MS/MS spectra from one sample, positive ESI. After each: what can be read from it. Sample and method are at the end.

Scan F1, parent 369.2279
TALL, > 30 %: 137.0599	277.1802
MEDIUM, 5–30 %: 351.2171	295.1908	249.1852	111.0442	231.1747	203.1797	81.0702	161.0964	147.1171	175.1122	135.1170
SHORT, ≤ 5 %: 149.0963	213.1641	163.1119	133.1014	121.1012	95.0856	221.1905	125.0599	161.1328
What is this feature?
The ion is C20H33O6+. Eluted at 8.8 min.
Assigned peaks: 81.0702 = C6H9+; 111.0442 = C6H7O2+; 137.0599 = C8H9O2+; 147.1171 = C11H15+; 149.0963 = C10H13O+; 161.0964 = C11H13O+; 163.1119 = C11H15O+; 175.1122 = C12H15O+ (loss of C8H18O5); 203.1797 = C15H23+ (loss of C5H10O6); 231.1747 = C16H23O+ (loss of C4H10O5); 249.1852 = C16H25O2+ (loss of C4H8O4); 277.1802 = C17H25O3+ (loss of C3H8O3); 295.1908 = C17H27O4+ (loss of C3H6O2); 351.2171 = C20H31O5+ (loss of H2O)

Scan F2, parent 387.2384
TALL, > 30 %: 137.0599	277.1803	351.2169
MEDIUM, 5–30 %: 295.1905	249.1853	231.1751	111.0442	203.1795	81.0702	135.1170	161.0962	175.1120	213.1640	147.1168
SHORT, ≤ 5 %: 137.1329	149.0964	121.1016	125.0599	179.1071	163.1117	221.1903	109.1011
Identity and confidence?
Likely formula C20H34O7 ([M+H]+, ion C20H35O7+). Eluted at 8.8 min.
Assigned peaks: 81.0702 = C6H9+; 111.0442 = C6H7O2+; 137.0599 = C8H9O2+; 137.1329 = C10H17+; 147.1168 = C11H15+; 149.0964 = C10H13O+; 161.0962 = C11H13O+; 175.1120 = C12H15O+; 203.1795 = C15H23+ (loss of C5H12O7); 249.1853 = C16H25O2+ (loss of C4H10O5); 277.1803 = C17H25O3+ (loss of C3H10O4); 295.1905 = C17H27O4+ (loss of C3H8O3); 351.2169 = C20H31O5+ (loss of 2 H2O)
Ranked candidates for C20H34O7 [M+H]+: CC1=C(C)C(O)(CCCCCCCCCCC(=O)OCC(O)CO)OC1=O (in silico) 15%; other 85%

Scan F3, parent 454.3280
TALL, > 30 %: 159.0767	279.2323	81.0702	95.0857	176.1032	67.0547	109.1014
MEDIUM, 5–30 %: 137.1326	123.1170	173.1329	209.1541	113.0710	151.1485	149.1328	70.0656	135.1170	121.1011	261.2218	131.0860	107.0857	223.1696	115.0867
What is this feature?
Best ion formula, uncertain: C24H44N3O5+. Eluted at 8.9 min.
Assigned peaks: 67.0547 = C5H7+; 70.0656 = C4H8N+; 81.0702 = C6H9+; 95.0857 = C7H11+; 107.0857 = C8H11+; 109.1014 = C8H13+; 113.0710 = C5H9N2O+; 115.0867 = C5H11N2O+; 123.1170 = C9H15+; 131.0860 = C10H11+; 137.1326 = C10H17+; 149.1328 = C11H17+; 151.1485 = C11H19+; 159.0767 = C6H11N2O3+; 173.1329 = C13H17+; 176.1032 = C6H14N3O3+; 209.1541 = C13H21O2+; 223.1696 = C14H23O2+; 261.2218 = C18H29O+ (loss of C6H15N3O4); 279.2323 = C18H31O2+ (loss of C6H13N3O3)

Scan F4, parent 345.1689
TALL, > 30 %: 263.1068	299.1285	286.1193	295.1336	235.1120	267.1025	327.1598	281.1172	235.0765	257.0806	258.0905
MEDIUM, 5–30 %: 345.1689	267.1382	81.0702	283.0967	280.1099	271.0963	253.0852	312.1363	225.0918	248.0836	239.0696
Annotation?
Likely formula C20H24O5 ([M+H]+, ion C20H25O5+). Class: Benzene and substituted derivatives. Eluted at 8.9 min.
Assigned peaks: 81.0702 = C6H9+; 225.0918 = C15H13O2+ (loss of C5H12O3); 235.1120 = C17H15O+ (loss of C3H10O4); 248.0836 = C17H12O2+•; 257.0806 = C15H13O4+ (loss of C5H12O); 263.1068 = C18H15O2+ (loss of C2H10O3); 267.1025 = C17H15O3+ (loss of C3H10O2); 267.1382 = C18H19O2+ (loss of C2H6O3); 271.0963 = C16H15O4+ (loss of C4H10O); 280.1099 = C18H16O3+•; 281.1172 = C18H17O3+ (loss of C2H8O2); 283.0967 = C17H15O4+ (loss of C3H10O); 295.1336 = C19H19O3+ (loss of CH6O2); 299.1285 = C18H19O4+ (loss of C2H6O); 312.1363 = C19H20O4+•; 327.1598 = C20H23O4+ (loss of H2O); 345.1689 = C20H25O5+ precursor
Ranked candidates for C20H24O5 [M+H]+: C=CCc1cc(OC)c(O)c(-c2cc(CC(C)O)cc(OC)c2O)c1 (in silico) 7%; C=CCc1cc(OC)c(O)c(-c2cc(CCCO)cc(OC)c2O)c1 (in silico) 4%; other 89%

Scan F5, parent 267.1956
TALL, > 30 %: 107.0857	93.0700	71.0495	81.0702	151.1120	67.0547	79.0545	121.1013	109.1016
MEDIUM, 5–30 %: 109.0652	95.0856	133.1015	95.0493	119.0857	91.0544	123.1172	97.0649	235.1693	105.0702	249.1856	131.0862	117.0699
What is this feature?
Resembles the [M+H]+ spectrum of FA 18:3;O (m/z 295.2268); the precursor differs by -C2H4. Formula C16H26O3, [M+H]+. Reads as C2H4 fewer (chain two carbons shorter). The link is tentative. Eluted at 8.9 min.
Assigned peaks: 67.0547 = C5H7+; 71.0495 = C4H7O+ (loss of C12H20O2); 79.0545 = C6H7+ (loss of C10H20O3); 81.0702 = C6H9+ (loss of C10H18O3); 91.0544 = C7H7+ (loss of C9H20O3); 93.0700 = C7H9+ (loss of C9H18O3); 95.0493 = C6H7O+ (loss of C10H20O2); 95.0856 = C7H11+ (loss of C9H16O3); 97.0649 = C6H9O+ (loss of C10H18O2); 105.0702 = C8H9+ (loss of C8H18O3); 107.0857 = C8H11+ (loss of C8H16O3); 109.0652 = C7H9O+ (loss of C9H18O2); 109.1016 = C8H13+ (loss of C8H14O3); 117.0699 = C9H9+ (loss of C7H18O3); 119.0857 = C9H11+ (loss of C7H16O3); 123.1172 = C9H15+ (loss of C7H12O3); 131.0862 = C10H11+ (loss of C6H16O3); 151.1120 = C10H15O+ (loss of C6H12O2); 249.1856 = C16H25O2+ (loss of H2O)

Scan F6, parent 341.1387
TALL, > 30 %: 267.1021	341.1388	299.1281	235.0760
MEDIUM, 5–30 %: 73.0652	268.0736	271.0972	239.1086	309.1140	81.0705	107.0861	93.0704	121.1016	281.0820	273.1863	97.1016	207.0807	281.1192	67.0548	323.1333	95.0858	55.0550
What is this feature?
The ion is C20H21O5+. Eluted at 8.9 min.
Assigned peaks: 55.0550 = C4H7+; 67.0548 = C5H7+; 73.0652 = C4H9O+; 81.0705 = C6H9+; 93.0704 = C7H9+; 95.0858 = C7H11+; 97.1016 = C7H13+; 107.0861 = C8H11+; 207.0807 = C15H11O+ (loss of C5H10O4); 235.0760 = C16H11O2+ (loss of C4H10O3); 267.1021 = C17H15O3+ (loss of C3H6O2); 268.0736 = C16H12O4+•; 271.0972 = C16H15O4+ (loss of C4H6O); 281.0820 = C17H13O4+ (loss of C3H8O); 299.1281 = C18H19O4+ (loss of C2H2O); 341.1388 = C20H21O5+ precursor

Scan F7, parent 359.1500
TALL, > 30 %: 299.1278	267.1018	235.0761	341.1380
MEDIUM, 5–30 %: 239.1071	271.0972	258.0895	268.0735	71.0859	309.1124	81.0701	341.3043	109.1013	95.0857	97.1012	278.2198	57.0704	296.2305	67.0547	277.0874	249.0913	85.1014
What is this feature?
Likely formula C20H22O6 ([M+H]+, ion C20H23O6+). Eluted at 8.9 min.
Assigned peaks: 57.0704 = C4H9+; 67.0547 = C5H7+; 71.0859 = C5H11+; 81.0701 = C6H9+; 85.1014 = C6H13+; 95.0857 = C7H11+; 97.1012 = C7H13+; 109.1013 = C8H13+; 239.1071 = C16H15O2+ (loss of C4H8O4); 249.0913 = C17H13O2+ (loss of C3H10O4); 258.0895 = C15H14O4+•; 267.1018 = C17H15O3+ (loss of C3H8O3); 268.0735 = C16H12O4+•; 271.0972 = C16H15O4+ (loss of C4H8O2); 299.1278 = C18H19O4+ (loss of C2H4O2); 309.1124 = C19H17O4+ (loss of CH6O2); 341.1380 = C20H21O5+ (loss of H2O)
Ranked candidates for C20H22O6 [M+H]+: COc1cc(CC2CO2)cc(-c2cc(CC3CO3)cc(OC)c2O)c1O 10%; COc1cc(C=CCO)cc(-c2cc(C=CCO)cc(OC)c2O)c1O 10%; other 80%

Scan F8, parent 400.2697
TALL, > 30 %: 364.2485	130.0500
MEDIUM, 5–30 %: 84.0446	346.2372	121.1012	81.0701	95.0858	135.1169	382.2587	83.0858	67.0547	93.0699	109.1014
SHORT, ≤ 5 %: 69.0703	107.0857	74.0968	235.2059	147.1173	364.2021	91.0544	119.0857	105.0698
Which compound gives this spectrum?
The ion is C21H38NO6+. Eluted at 9.0 min.
Assigned peaks: 67.0547 = C5H7+; 69.0703 = C5H9+; 74.0968 = C4H12N+; 81.0701 = C6H9+; 83.0858 = C6H11+; 84.0446 = C4H6NO+; 93.0699 = C7H9+; 95.0858 = C7H11+; 107.0857 = C8H11+; 109.1014 = C8H13+; 130.0500 = C5H8NO3+; 346.2372 = C21H32NO3+ (loss of 3 H2O); 364.2485 = C21H34NO4+ (loss of 2 H2O); 382.2587 = C21H36NO5+ (loss of H2O)
Ranked candidates for C21H37NO6 [M+H]+: O=C(O)C1CCC(=O)N1C(=O)CCCCCCCCCCCCCC(O)CO (in silico) 4%; CCCCCCC(O)C(O)CCCCCCCC(=O)N1C(=O)CCC1C(=O)O (in silico) 4%; O=C(O)C1CCC(=O)N1C(=O)CCCCCCCCC(O)CCCCCCO (in silico) 3%; other 89%

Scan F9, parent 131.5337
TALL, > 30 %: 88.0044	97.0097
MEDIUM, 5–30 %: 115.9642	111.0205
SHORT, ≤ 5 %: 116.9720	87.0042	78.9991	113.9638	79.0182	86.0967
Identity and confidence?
Unknown. Eluted at 9.1 min.

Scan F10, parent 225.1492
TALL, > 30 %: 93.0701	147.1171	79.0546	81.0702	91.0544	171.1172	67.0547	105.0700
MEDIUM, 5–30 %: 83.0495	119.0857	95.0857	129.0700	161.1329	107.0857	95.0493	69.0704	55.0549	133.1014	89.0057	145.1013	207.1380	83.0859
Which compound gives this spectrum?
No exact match. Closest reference: Dodecanedioic acid, O=C(O)CCCCCCCCCCC(=O)O ([M+H-H2O]+ 213.1485), shifted by +12.0000 (+C). Ion formula C13H21O3+. Treat the relationship as a lead only. Eluted at 9.1 min.
Assigned peaks: 55.0549 = C4H7+ (loss of C9H14O3); 67.0547 = C5H7+ (loss of C8H14O3); 69.0704 = C5H9+ (loss of C8H12O3); 79.0546 = C6H7+ (loss of C7H14O3); 81.0702 = C6H9+ (loss of C7H12O3); 83.0495 = C5H7O+ (loss of C8H14O2); 83.0859 = C6H11+ (loss of C7H10O3); 91.0544 = C7H7+ (loss of C6H14O3); 93.0701 = C7H9+ (loss of C6H12O3); 95.0493 = C6H7O+ (loss of C7H14O2); 95.0857 = C7H11+ (loss of C6H10O3); 105.0700 = C8H9+ (loss of C5H12O3); 107.0857 = C8H11+ (loss of C5H10O3); 119.0857 = C9H11+ (loss of C4H10O3); 129.0700 = C10H9+ (loss of C3H12O3); 145.1013 = C11H13+ (loss of C2H8O3); 147.1171 = C11H15+ (loss of C2H6O3); 161.1329 = C12H17+ (loss of CH2O2 + H2O); 171.1172 = C13H15+ (loss of 3 H2O)

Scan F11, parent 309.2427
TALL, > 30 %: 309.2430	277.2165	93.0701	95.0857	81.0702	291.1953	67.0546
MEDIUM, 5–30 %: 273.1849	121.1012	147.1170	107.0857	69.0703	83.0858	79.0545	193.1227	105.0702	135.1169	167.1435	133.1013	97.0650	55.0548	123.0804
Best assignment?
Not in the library, but it fragments like FA 18:2;O offset by +12.0000 = +C. So [M+H]+ of C19H32O3. Treat the relationship as a lead only. Eluted at 9.1 min.
Assigned peaks: 55.0548 = C4H7+; 67.0546 = C5H7+; 69.0703 = C5H9+; 79.0545 = C6H7+; 81.0702 = C6H9+; 83.0858 = C6H11+; 93.0701 = C7H9+; 95.0857 = C7H11+; 97.0650 = C6H9O+; 105.0702 = C8H9+; 107.0857 = C8H11+; 123.0804 = C8H11O+ (loss of C11H22O2); 147.1170 = C11H15+ (loss of C8H18O3); 309.2430 = C19H33O3+ precursor

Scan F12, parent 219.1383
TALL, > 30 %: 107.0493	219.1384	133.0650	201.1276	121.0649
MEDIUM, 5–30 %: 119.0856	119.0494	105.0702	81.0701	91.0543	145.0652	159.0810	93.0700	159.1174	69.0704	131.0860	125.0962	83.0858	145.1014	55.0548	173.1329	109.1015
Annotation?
The ion is C14H19O2+. Eluted at 9.2 min.
Assigned peaks: 55.0548 = C4H7+ (loss of C10H12O2); 69.0704 = C5H9+ (loss of C9H10O2); 81.0701 = C6H9+ (loss of C8H10O2); 83.0858 = C6H11+ (loss of C8H8O2); 91.0543 = C7H7+ (loss of C7H12O2); 93.0700 = C7H9+ (loss of C7H10O2); 105.0702 = C8H9+ (loss of C6H10O2); 107.0493 = C7H7O+ (loss of C7H12O); 109.1015 = C8H13+ (loss of C6H6O2); 119.0494 = C8H7O+ (loss of C6H12O); 119.0856 = C9H11+ (loss of C5H8O2); 121.0649 = C8H9O+ (loss of C6H10O); 125.0962 = C8H13O+ (loss of C6H6O); 131.0860 = C10H11+ (loss of C4H8O2); 133.0650 = C9H9O+ (loss of C5H10O); 145.0652 = C10H9O+ (loss of C4H10O); 145.1014 = C11H13+ (loss of C3H6O2); 159.0810 = C11H11O+ (loss of C3H8O); 159.1174 = C12H15+ (loss of C2H4O2); 173.1329 = C13H17+ (loss of CH2O2); 201.1276 = C14H17O+ (loss of H2O); 219.1384 = C14H19O2+ precursor

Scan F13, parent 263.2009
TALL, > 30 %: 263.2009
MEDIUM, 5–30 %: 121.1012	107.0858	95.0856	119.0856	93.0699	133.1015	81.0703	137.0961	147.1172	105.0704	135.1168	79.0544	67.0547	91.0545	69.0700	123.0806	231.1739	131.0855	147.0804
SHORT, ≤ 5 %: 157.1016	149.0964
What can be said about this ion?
The ion is C17H27O2+. Eluted at 9.3 min.
Assigned peaks: 67.0547 = C5H7+ (loss of C12H20O2); 69.0700 = C5H9+ (loss of C12H18O2); 79.0544 = C6H7+ (loss of C11H20O2); 81.0703 = C6H9+ (loss of C11H18O2); 91.0545 = C7H7+ (loss of C10H20O2); 93.0699 = C7H9+ (loss of C10H18O2); 95.0856 = C7H11+ (loss of C10H16O2); 105.0704 = C8H9+ (loss of C9H18O2); 107.0858 = C8H11+ (loss of C9H16O2); 119.0856 = C9H11+ (loss of C8H16O2); 123.0806 = C8H11O+ (loss of C9H16O); 131.0855 = C10H11+ (loss of C7H16O2); 137.0961 = C9H13O+ (loss of C8H14O); 147.0804 = C10H11O+ (loss of C7H16O); 147.1172 = C11H15+ (loss of C6H12O2); 149.0964 = C10H13O+ (loss of C7H14O); 231.1739 = C16H23O+ (loss of CH4O); 263.2009 = C17H27O2+ precursor

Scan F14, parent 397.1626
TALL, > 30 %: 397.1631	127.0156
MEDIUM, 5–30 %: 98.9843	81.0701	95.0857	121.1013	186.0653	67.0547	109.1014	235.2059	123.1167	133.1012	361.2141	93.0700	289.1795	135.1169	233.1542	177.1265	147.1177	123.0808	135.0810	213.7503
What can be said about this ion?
Likely formula C21H26O6 ([M+Na]+, ion C21H26NaO6+). Eluted at 9.3 min.
Assigned peaks: 67.0547 = C5H7+; 81.0701 = C6H9+; 93.0700 = C7H9+; 95.0857 = C7H11+; 109.1014 = C8H13+; 123.0808 = C8H11O+; 123.1167 = C9H15+; 127.0156 = C7H4NaO+; 135.0810 = C9H11O+; 147.1177 = C11H15+; 186.0653 = C10H11NaO2+•; 233.1542 = C15H21O2+ (loss of C6H5NaO4); 289.1795 = C18H25O3+ (loss of C3HNaO3); 397.1631 = C21H26NaO6+ precursor

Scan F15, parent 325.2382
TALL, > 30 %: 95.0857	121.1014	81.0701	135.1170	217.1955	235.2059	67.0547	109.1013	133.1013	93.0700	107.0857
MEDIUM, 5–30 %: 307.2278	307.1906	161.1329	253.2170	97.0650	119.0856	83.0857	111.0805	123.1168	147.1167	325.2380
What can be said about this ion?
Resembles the [M+H]+ spectrum of Nephrosteranic acid (CCCCCCCCCCCC1OC(=O)C(C)C1C(=O)O, m/z 299.2217); the precursor differs by +C2H2. Likely C19H32O4, observed as [M+H]+. Suggests C2H2 more (two carbons and a double bond). The scaffold is a hypothesis. Eluted at 9.3 min.
Assigned peaks: 67.0547 = C5H7+; 81.0701 = C6H9+; 83.0857 = C6H11+; 93.0700 = C7H9+; 95.0857 = C7H11+; 97.0650 = C6H9O+; 107.0857 = C8H11+; 109.1013 = C8H13+; 111.0805 = C7H11O+; 119.0856 = C9H11+; 123.1168 = C9H15+; 147.1167 = C11H15+ (loss of C8H18O4); 161.1329 = C12H17+ (loss of C7H16O4); 217.1955 = C16H25+ (loss of C3H8O4); 235.2059 = C16H27O+ (loss of C3H6O3); 307.2278 = C19H31O3+ (loss of H2O); 325.2380 = C19H33O4+ precursor

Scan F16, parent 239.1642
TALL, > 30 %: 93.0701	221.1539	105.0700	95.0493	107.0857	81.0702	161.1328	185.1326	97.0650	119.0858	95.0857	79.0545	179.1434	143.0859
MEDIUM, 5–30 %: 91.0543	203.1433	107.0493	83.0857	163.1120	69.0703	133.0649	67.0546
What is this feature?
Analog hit: FA 18:2;O3 | [M+H-2H2O]+ | delta -54.0470 | -C4H6. That gives C14H23O3+. The formula is firmer than the structure. Eluted at 9.3 min.
Assigned peaks: 67.0546 = C5H7+ (loss of C9H16O3); 69.0703 = C5H9+ (loss of C9H14O3); 79.0545 = C6H7+ (loss of C8H16O3); 81.0702 = C6H9+ (loss of C8H14O3); 83.0857 = C6H11+ (loss of C8H12O3); 91.0543 = C7H7+ (loss of C7H16O3); 93.0701 = C7H9+ (loss of C7H14O3); 95.0493 = C6H7O+ (loss of C8H16O2); 95.0857 = C7H11+ (loss of C7H12O3); 97.0650 = C6H9O+ (loss of C8H14O2); 105.0700 = C8H9+ (loss of C6H14O3); 107.0493 = C7H7O+ (loss of C7H16O2); 107.0857 = C8H11+ (loss of C6H12O3); 119.0858 = C9H11+ (loss of C5H12O3); 161.1328 = C12H17+ (loss of C2H6O3); 163.1120 = C11H15O+ (loss of C3H8O2); 185.1326 = C14H17+ (loss of 3 H2O); 203.1433 = C14H19O+ (loss of 2 H2O); 221.1539 = C14H21O2+ (loss of H2O)

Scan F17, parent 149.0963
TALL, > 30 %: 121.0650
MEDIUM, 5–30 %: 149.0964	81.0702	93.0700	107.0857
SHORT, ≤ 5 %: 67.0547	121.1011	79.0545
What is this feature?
The ion is C10H13O+. Possibly formed in the source. Eluted at 9.4 min.
Assigned peaks: 81.0702 = C6H9+ (loss of C4H4O); 93.0700 = C7H9+ (loss of C3H4O); 107.0857 = C8H11+ (loss of C2H2O); 121.0650 = C8H9O+ (loss of C2H4); 149.0964 = C10H13O+ precursor

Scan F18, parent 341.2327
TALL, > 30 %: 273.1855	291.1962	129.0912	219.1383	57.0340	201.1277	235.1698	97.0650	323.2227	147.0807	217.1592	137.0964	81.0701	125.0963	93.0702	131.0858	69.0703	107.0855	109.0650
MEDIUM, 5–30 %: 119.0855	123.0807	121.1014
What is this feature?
The ion is C19H33O5+. Eluted at 9.4 min.
Assigned peaks: 57.0340 = C3H5O+; 69.0703 = C5H9+; 81.0701 = C6H9+; 93.0702 = C7H9+; 97.0650 = C6H9O+; 107.0855 = C8H11+; 109.0650 = C7H9O+; 119.0855 = C9H11+; 123.0807 = C8H11O+; 125.0963 = C8H13O+; 129.0912 = C7H13O2+; 131.0858 = C10H11+; 137.0964 = C9H13O+; 147.0807 = C10H11O+ (loss of C9H22O4); 235.1698 = C15H23O2+ (loss of C4H10O3); 273.1855 = C18H25O2+ (loss of CH8O3); 291.1962 = C18H27O3+ (loss of CH6O2); 323.2227 = C19H31O4+ (loss of H2O)

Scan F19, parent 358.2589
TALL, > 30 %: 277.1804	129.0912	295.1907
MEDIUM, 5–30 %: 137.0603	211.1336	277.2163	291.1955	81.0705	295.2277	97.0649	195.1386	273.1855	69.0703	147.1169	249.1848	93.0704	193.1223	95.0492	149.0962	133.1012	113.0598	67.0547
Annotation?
The ion is C19H36NO5+. Eluted at 9.5 min.
Assigned peaks: 67.0547 = C5H7+; 69.0703 = C5H9+; 81.0705 = C6H9+; 93.0704 = C7H9+; 95.0492 = C6H7O+; 97.0649 = C6H9O+; 113.0598 = C6H9O2+; 129.0912 = C7H13O2+; 137.0603 = C8H9O2+; 147.1169 = C11H15+; 149.0962 = C10H13O+; 193.1223 = C12H17O2+ (loss of C7H19NO3); 195.1386 = C12H19O2+ (loss of C7H17NO3); 211.1336 = C12H19O3+ (loss of C7H17NO2); 249.1848 = C16H25O2+ (loss of C3H11NO3); 273.1855 = C18H25O2+ (loss of CH11NO3); 277.1804 = C17H25O3+ (loss of C2H11NO2); 277.2163 = C18H29O2+ (loss of CH7NO3); 291.1955 = C18H27O3+ (loss of CH9NO2); 295.1907 = C17H27O4+ (loss of C2H9NO); 295.2277 = C18H31O3+ (loss of CH5NO2)

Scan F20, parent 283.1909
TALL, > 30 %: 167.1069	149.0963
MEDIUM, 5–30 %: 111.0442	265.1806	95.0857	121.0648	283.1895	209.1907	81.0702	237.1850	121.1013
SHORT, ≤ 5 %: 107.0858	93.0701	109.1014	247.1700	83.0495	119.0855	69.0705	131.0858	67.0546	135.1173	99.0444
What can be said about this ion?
The ion is C16H27O4+. Eluted at 9.5 min.
Assigned peaks: 81.0702 = C6H9+; 93.0701 = C7H9+ (loss of C9H18O4); 95.0857 = C7H11+ (loss of C9H16O4); 107.0858 = C8H11+ (loss of C8H16O4); 111.0442 = C6H7O2+ (loss of C10H20O2); 121.0648 = C8H9O+ (loss of C8H18O3); 149.0963 = C10H13O+ (loss of C6H14O3); 167.1069 = C10H15O2+ (loss of C6H12O2); 209.1907 = C14H25O+ (loss of C2H2O3); 237.1850 = C15H25O2+ (loss of CH2O2); 265.1806 = C16H25O3+ (loss of H2O); 283.1895 = C16H27O4+ precursor

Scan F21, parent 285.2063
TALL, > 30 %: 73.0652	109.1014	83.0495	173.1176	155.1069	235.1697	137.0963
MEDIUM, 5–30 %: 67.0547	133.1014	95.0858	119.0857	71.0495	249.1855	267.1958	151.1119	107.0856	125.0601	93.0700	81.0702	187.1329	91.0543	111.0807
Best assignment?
The ion is C16H29O4+. Eluted at 9.6 min.
Assigned peaks: 67.0547 = C5H7+; 71.0495 = C4H7O+; 73.0652 = C4H9O+; 81.0702 = C6H9+; 83.0495 = C5H7O+; 91.0543 = C7H7+ (loss of C9H22O4); 93.0700 = C7H9+ (loss of C9H20O4); 95.0858 = C7H11+ (loss of C9H18O4); 107.0856 = C8H11+ (loss of C8H18O4); 109.1014 = C8H13+ (loss of C8H16O4); 111.0807 = C7H11O+ (loss of C9H18O3); 119.0857 = C9H11+ (loss of C7H18O4); 125.0601 = C7H9O2+ (loss of C9H20O2); 137.0963 = C9H13O+ (loss of C7H16O3); 151.1119 = C10H15O+ (loss of C6H14O3); 155.1069 = C9H15O2+ (loss of C7H14O2); 173.1176 = C9H17O3+ (loss of C7H12O); 187.1329 = C10H19O3+ (loss of C6H10O); 235.1697 = C15H23O2+ (loss of CH6O2); 249.1855 = C16H25O2+ (loss of 2 H2O); 267.1958 = C16H27O3+ (loss of H2O)

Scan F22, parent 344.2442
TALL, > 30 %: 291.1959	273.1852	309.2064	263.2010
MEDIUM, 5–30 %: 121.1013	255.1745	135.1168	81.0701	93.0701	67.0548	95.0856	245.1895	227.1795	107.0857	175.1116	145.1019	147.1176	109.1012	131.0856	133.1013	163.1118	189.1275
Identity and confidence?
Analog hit: alprostadil | CCCCCC(O)C=CC1C(O)CC(=O)C1CCCCCCC(=O)O | [M+NH4]+ | delta -28.0313 | -C2H4. Likely C18H30O5, observed as [M+NH4]+. The formula is firmer than the structure. Eluted at 9.6 min.
Assigned peaks: 67.0548 = C5H7+; 81.0701 = C6H9+; 93.0701 = C7H9+; 95.0856 = C7H11+; 107.0857 = C8H11+; 109.1012 = C8H13+; 131.0856 = C10H11+; 145.1019 = C11H13+ (loss of C7H21NO5); 175.1116 = C12H15O+ (loss of C6H19NO4); 189.1275 = C13H17O+ (loss of C5H17NO4); 227.1795 = C17H23+ (loss of CH11NO5); 245.1895 = C17H25O+ (loss of CH9NO4); 255.1745 = C18H23O+ (loss of H11NO4); 263.2010 = C17H27O2+ (loss of CH7NO3); 273.1852 = C18H25O2+ (loss of H9NO3); 291.1959 = C18H27O3+ (loss of 2 H2O + NH3); 309.2064 = C18H29O4+ (loss of H2O + NH3)

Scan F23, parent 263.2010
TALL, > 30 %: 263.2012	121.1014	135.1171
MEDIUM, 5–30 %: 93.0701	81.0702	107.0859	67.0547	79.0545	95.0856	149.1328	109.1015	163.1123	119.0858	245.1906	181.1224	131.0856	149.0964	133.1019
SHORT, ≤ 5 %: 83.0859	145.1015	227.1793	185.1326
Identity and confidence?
The ion is C17H27O2+. Co-elutes with F22, which gives this ion as a fragment: possibly formed in the source. Eluted at 9.7 min.
Assigned peaks: 67.0547 = C5H7+ (loss of C12H20O2); 79.0545 = C6H7+ (loss of C11H20O2); 81.0702 = C6H9+ (loss of C11H18O2); 83.0859 = C6H11+ (loss of C11H16O2); 93.0701 = C7H9+ (loss of C10H18O2); 95.0856 = C7H11+ (loss of C10H16O2); 107.0859 = C8H11+ (loss of C9H16O2); 109.1015 = C8H13+ (loss of C9H14O2); 119.0858 = C9H11+ (loss of C8H16O2); 131.0856 = C10H11+ (loss of C7H16O2); 145.1015 = C11H13+ (loss of C6H14O2); 149.0964 = C10H13O+ (loss of C7H14O); 149.1328 = C11H17+ (loss of C6H10O2); 163.1123 = C11H15O+ (loss of C6H12O); 181.1224 = C11H17O2+ (loss of C6H10); 185.1326 = C14H17+ (loss of C3H10O2); 227.1793 = C17H23+ (loss of 2 H2O); 245.1906 = C17H25O+ (loss of H2O); 263.2012 = C17H27O2+ precursor

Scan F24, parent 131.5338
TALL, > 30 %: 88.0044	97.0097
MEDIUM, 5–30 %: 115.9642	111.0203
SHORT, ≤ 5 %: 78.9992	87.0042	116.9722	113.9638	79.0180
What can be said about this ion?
No annotation. Eluted at 9.7 min.

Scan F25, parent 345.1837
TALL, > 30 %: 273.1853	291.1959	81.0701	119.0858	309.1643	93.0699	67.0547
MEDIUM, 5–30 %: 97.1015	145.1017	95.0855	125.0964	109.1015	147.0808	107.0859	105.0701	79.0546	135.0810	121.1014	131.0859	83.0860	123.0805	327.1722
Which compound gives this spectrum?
The ion is best explained as C18H30ClO4+. Eluted at 9.7 min.
Assigned peaks: 67.0547 = C5H7+; 79.0546 = C6H7+; 81.0701 = C6H9+; 83.0860 = C6H11+; 93.0699 = C7H9+; 95.0855 = C7H11+; 97.1015 = C7H13+; 105.0701 = C8H9+; 107.0859 = C8H11+; 109.1015 = C8H13+; 119.0858 = C9H11+; 123.0805 = C8H11O+; 125.0964 = C8H13O+; 131.0859 = C10H11+; 135.0810 = C9H11O+; 145.1017 = C11H13+; 147.0808 = C10H11O+ (loss of C8H19ClO3); 273.1853 = C18H25O2+ (loss of H5ClO2); 291.1959 = C18H27O3+ (loss of H3ClO); 327.1722 = C18H28ClO3+ (loss of H2O)

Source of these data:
MS platform: Q Exactive
Run details: extract: methanol-water 1:1; method: reverse phase C18, positive ESI, Q Exactive; material: Pickles
Project: Burger ingredients common human diet
